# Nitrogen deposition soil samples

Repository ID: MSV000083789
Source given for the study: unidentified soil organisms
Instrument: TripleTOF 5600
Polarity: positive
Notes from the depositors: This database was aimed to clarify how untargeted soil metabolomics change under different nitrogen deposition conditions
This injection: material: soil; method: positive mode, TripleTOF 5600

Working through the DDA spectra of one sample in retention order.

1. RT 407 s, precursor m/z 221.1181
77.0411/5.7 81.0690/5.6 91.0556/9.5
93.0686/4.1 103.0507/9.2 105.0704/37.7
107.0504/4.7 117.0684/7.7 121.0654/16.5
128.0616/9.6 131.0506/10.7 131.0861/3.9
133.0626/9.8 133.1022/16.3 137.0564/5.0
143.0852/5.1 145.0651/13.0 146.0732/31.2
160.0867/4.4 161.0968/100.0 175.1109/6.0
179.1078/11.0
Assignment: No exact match. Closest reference: Arglabin, C=C1C(=O)OC2C1CCC1(C)OC13CC=C(C)C23 ([M+H]+ 247.1329), shifted by -26.0157 (-C2H2). 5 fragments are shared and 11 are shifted. That gives C13H16O3 ([M+H]+). The scaffold is a hypothesis.
Fragment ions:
179.1078 = C11H15O2+ (C2H2O lost)
175.1109 = C12H15O+ (CH2O2 lost)
161.0968 = C11H13O+ (C2H4O2 lost)
145.0651 = C10H9O+ (C3H8O2 lost)
143.0852 = C11H11+ (C2H6O3 lost)
133.1022 = C10H13+ (C3H4O3 lost)
131.0861 = C10H11+ (C3H6O3 lost)
105.0704 = C8H9+
91.0556 = C7H7+

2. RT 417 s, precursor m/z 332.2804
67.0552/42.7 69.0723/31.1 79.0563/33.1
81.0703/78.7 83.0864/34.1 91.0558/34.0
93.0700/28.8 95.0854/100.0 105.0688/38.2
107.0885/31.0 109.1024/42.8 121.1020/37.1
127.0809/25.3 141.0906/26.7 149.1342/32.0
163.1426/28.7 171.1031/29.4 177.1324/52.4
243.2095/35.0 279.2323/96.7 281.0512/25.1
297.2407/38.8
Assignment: Ion C18H38NO4+, likely [M+NH4]+ of C18H34O4; structure open. Class: Fatty Acyls.
Fragment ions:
297.2407 = C18H33O3+ (H2O + NH3 lost)
279.2323 = C18H31O2+ (2 H2O + NH3 lost)
243.2095 = C18H27+ (H11NO4 lost)
171.1031 = C9H15O3+
149.1342 = C11H17+
141.0906 = C8H13O2+
121.1020 = C9H13+
109.1024 = C8H13+
105.0688 = C8H9+
95.0854 = C7H11+
93.0700 = C7H9+
91.0558 = C7H7+
83.0864 = C6H11+
81.0703 = C6H9+
67.0552 = C5H7+

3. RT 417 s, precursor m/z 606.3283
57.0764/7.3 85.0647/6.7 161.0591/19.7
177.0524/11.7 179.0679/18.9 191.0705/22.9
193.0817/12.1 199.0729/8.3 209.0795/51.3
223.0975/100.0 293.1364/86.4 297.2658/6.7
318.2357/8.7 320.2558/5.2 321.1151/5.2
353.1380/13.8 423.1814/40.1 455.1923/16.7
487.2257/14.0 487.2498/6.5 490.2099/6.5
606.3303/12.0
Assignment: Ion C32H48NO10+, likely [M+NH4]+ of C32H44O10; structure open.
Fragment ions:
606.3303 = precursor
490.2099 = C25H32NO9+
487.2498 = C31H35O5+
455.1923 = C22H31O10+
321.1151 = C20H17O4+
293.1364 = C16H21O5+
223.0975 = C12H15O4+
209.0795 = C11H13O4+
191.0705 = C11H11O3+
161.0591 = C10H9O2+
85.0647 = C5H9O+
Candidates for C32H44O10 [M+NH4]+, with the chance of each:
COc1cc(C(OC)C(COC(=O)CC(C)C)Oc2c(OC)cc(C=CCOC(=O)CC(C)C)cc2OC)ccc1O (in silico) 0.15
COc1cc(C=CCOC(=O)CC(C)C)ccc1OC(COC(=O)CC(C)C)C(OC)c1cc(OC)c(O)c(OC)c1 (in silico) 0.04
not listed 0.81
